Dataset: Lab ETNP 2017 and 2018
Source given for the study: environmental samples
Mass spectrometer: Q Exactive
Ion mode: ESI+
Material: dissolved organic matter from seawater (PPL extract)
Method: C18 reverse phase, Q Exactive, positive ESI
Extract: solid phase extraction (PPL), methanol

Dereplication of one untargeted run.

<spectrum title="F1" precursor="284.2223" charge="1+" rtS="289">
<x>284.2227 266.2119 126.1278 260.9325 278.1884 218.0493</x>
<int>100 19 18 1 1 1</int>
<ion>"precursor" "C16H28NO2+ (H2O lost)" "C8H16N+" "" "" ""</ion>
</spectrum>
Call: Ion C16H30NO3+, likely [M+H]+ of C16H29NO3; structure open.

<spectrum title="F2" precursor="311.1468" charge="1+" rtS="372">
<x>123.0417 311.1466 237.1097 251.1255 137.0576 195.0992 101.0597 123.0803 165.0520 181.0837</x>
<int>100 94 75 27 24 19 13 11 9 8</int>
<ion>"C5H8NaO2+" "precursor" "C11H18NaO4+ (C3H6O2 lost)" "C12H20NaO4+ (C2H4O2 lost)" "C6H10NaO2+" "C9H16NaO3+" "C5H9O2+" "C8H11O+" "C7H10NaO3+" "C8H14NaO3+"</ion>
</spectrum>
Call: Ion C14H24NaO6+, likely [M+Na]+ of C14H24O6; structure open.

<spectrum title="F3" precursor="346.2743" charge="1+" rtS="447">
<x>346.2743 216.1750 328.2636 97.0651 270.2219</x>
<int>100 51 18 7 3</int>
<ion>"precursor" "C15H22N+" "C22H34NO+ (H2O lost)" "C6H9O+" "C19H28N+ (C3H8O2 lost)"</ion>
</spectrum>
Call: Ion C22H36NO2+, likely [M+H]+ of C22H35NO2; structure open.

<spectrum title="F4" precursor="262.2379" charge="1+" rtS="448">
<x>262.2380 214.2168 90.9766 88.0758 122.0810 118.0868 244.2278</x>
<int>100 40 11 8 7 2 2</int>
<ion>"precursor" "C13H28NO+ (CH4O2 lost)" "" "C4H10NO+" "C4H12NO3+" "C5H12NO2+" "C14H30NO2+ (H2O lost)"</ion>
</spectrum>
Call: Tentative composition C14H32NO3+.
Chance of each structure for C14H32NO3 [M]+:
CCCCCCCCCC[N+](O)(CCO)CCO (in silico) 0.14
none of these 0.86

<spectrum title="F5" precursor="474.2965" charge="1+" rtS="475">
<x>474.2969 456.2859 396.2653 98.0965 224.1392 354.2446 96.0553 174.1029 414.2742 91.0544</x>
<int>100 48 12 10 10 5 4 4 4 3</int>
<ion>"precursor" "C26H38N3O4+ (H2O lost)" "C24H34N3O2+ (C2H6O3 lost)" "C6H12N+" "C11H18N3O2+" "" "C4H6N3+" "C10H12N3+" "C24H36N3O3+ (C2H4O2 lost)" "C7H7+"</ion>
</spectrum>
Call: Ion C26H40N3O5+, likely [M+H]+ of C26H39N3O5; structure open.
Chance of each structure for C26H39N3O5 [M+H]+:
CNC(=N)NCC1CC2CC(C=CC2(O)CC(CCc2ccc(O)c(OC)c2)OC(C)=O)C1C 0.24
none of these 0.76

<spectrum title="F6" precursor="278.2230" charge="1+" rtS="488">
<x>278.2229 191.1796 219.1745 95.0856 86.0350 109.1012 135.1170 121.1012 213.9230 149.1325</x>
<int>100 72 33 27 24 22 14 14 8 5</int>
<ion>"precursor" "C14H23+ (C2H5N3O lost)" "C15H23O+ (CH5N3 lost)" "C7H11+" "" "C8H13+" "C10H15+" "C9H13+" "" "C11H17+"</ion>
</spectrum>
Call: Tentative composition C16H28N3O+.

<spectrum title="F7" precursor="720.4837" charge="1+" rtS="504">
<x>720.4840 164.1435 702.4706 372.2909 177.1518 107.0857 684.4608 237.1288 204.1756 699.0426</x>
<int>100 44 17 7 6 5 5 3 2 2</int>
<ion>"precursor" "C11H18N+" "" "C24H38NO2+" "C12H19N+•" "C8H11+" "C44H62NO5+ (2 H2O lost)" "" "C14H22N+" ""</ion>
</spectrum>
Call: Ion C44H66NO7+, likely [M+H]+ of C44H65NO7; structure open. Likely class: Azepines.
Chance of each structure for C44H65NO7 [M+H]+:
C=C1CCCC2=NCC(C)C(C)CC23CCC(C2(C)C=C(C)C(=O)O2)=C(C)C3C=C(C)C(O)CC2OC3(CCC4(OC(CCC4(C)O)C1)O3)CC2C 0.48
none of these 0.52

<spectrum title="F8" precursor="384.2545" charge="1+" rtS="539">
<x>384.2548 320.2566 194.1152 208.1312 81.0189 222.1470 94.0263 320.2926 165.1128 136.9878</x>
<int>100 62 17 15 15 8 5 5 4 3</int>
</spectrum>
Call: No annotation.

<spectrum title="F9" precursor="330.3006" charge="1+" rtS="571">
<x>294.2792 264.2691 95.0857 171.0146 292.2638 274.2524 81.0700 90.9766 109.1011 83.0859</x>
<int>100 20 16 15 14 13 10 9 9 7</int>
<ion>"C19H36NO+ (2 H2O lost)" "C18H34N+ (CH6O3 lost)" "C7H11+" "" "" "" "C6H9+" "" "C8H13+" "C6H11+"</ion>
</spectrum>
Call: The ion is C19H40NO3+.
Chance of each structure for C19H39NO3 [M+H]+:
Penaresidin B, CC(C)CC(O)CCCCCCCCCCC1NC(CO)C1O 0.06
Penaresidin A, CCC(C)C(O)CCCCCCCCCCC1NC(CO)C1O 0.05
none of these 0.89

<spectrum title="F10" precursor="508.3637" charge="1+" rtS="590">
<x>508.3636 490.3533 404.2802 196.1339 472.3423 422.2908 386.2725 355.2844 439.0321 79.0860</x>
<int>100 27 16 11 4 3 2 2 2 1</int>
<ion>"precursor" "C29H48NO5+ (H2O lost)" "C24H38NO4+" "C11H18NO2+" "C29H46NO4+ (2 H2O lost)" "C24H40NO5+ (C5H10O lost)" "" "C21H39O4+" "" ""</ion>
</spectrum>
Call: Tentative composition C29H50NO6+.

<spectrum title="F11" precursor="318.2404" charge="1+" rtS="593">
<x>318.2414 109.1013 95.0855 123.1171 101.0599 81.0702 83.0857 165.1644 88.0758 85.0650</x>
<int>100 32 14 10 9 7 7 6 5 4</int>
<ion>"precursor" "C8H13+" "C7H11+" "C9H15+" "C5H9O2+" "C6H9+" "C6H11+" "C12H21+" "C4H10NO+" "C5H9O+"</ion>
</spectrum>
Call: The ion is C18H33NNaO2+. Another ion of the same compound would help confirm this.

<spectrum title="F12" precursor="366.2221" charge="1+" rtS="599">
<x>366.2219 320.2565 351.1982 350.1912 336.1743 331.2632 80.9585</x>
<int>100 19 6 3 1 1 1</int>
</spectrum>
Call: Not annotated.

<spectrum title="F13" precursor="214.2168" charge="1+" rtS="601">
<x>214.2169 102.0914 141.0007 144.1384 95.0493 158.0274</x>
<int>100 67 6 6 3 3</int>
<ion>"precursor" "C5H12NO+" "" "C8H18NO+ (C5H10 lost)" "" ""</ion>
</spectrum>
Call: Ion C13H28NO+, likely [M+H]+ of C13H27NO; structure open.
Chance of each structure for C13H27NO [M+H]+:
N-octylpentanamide, CCCCCCCCNC(=O)CCCC 0.06
3-methyl-N-octylbutanamide, CCCCCCCCNC(=O)CC(C)C 0.05
none of these 0.89

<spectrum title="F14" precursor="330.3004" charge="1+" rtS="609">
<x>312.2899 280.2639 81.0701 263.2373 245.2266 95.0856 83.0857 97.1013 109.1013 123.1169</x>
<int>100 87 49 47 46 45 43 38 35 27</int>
<ion>"C19H38NO2+ (H2O lost)" "C18H34NO+ (CH6O2 lost)" "C6H9+" "C18H31O+ (CH9NO2 lost)" "C18H29+ (CH11NO3 lost)" "C7H11+" "C6H11+" "C7H13+" "C8H13+" "C9H15+"</ion>
</spectrum>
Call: The ion is C19H40NO3+.

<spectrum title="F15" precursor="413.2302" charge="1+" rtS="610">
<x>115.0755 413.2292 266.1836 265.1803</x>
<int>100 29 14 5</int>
<ion>"C6H11O2+" "precursor" "" "C16H25O3+"</ion>
</spectrum>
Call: Ion C18H38O8P+, likely [M+H]+ of C18H37O8P; structure open. Another ion of the same compound would help confirm this.

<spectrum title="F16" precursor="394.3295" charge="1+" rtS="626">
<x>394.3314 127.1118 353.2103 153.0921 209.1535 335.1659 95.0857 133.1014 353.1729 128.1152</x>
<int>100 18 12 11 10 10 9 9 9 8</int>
<ion>"precursor" "C8H15O+" "" "C9H13O2+" "C13H21O2+" "" "C7H11+" "C10H13+" "" ""</ion>
</spectrum>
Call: The ion is C22H45NNaO3+. Another ion of the same compound would help confirm this.

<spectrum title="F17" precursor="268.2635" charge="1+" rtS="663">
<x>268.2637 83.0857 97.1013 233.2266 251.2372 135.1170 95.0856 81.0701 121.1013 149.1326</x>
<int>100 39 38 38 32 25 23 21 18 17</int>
<ion>"precursor" "C6H11+" "C7H13+" "C17H29+ (H2O + NH3 lost)" "C17H31O+ (NH3 lost)" "C10H15+" "C7H11+" "C6H9+" "C9H13+" ""</ion>
</spectrum>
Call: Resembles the [M+H]+ spectrum of FA 18:1 amide (m/z 282.2791); the precursor differs by -CH2. Ion C17H34NO+, neutral C17H33NO. Most simply one CH2 fewer (demethylated form or lower homolog), position undetermined. The link is tentative.

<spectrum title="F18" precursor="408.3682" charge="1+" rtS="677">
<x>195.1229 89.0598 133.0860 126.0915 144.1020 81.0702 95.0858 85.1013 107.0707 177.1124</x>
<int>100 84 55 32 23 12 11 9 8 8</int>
<ion>"C8H19O5+" "" "" "" "" "C6H9+" "C7H11+" "C6H13+" "C4H11O3+" ""</ion>
</spectrum>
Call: The ion is C22H50NO5+. Likely class: Organooxygen compounds.

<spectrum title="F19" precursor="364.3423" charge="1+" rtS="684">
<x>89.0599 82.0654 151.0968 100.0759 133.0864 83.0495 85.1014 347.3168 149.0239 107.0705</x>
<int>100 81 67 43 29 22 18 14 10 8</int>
<ion>"" "" "C6H15O4+" "" "" "C5H7O+" "C6H13+" "C20H43O4+ (NH3 lost)" "" "C4H11O3+"</ion>
</spectrum>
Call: The ion is C20H46NO4+.

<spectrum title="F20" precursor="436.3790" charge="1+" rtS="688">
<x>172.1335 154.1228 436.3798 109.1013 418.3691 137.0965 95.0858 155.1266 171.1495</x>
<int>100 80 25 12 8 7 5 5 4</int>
<ion>"C9H18NO2+" "C9H16NO+" "precursor" "C8H13+" "C27H48NO2+ (H2O lost)" "C9H13O+" "C7H11+" "" ""</ion>
</spectrum>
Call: Ion C27H50NO3+, likely [M+H]+ of C27H49NO3; structure open.

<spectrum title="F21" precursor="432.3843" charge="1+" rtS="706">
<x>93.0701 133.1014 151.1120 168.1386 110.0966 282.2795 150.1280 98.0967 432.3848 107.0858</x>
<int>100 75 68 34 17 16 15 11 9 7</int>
<ion>"C7H9+" "C10H13+" "C10H15O+" "C10H18NO+" "C7H12N+" "C18H36NO+" "C10H16N+" "C6H12N+" "precursor" "C8H11+"</ion>
</spectrum>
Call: Ion C28H50NO2+, likely [M+H]+ of C28H49NO2; structure open.
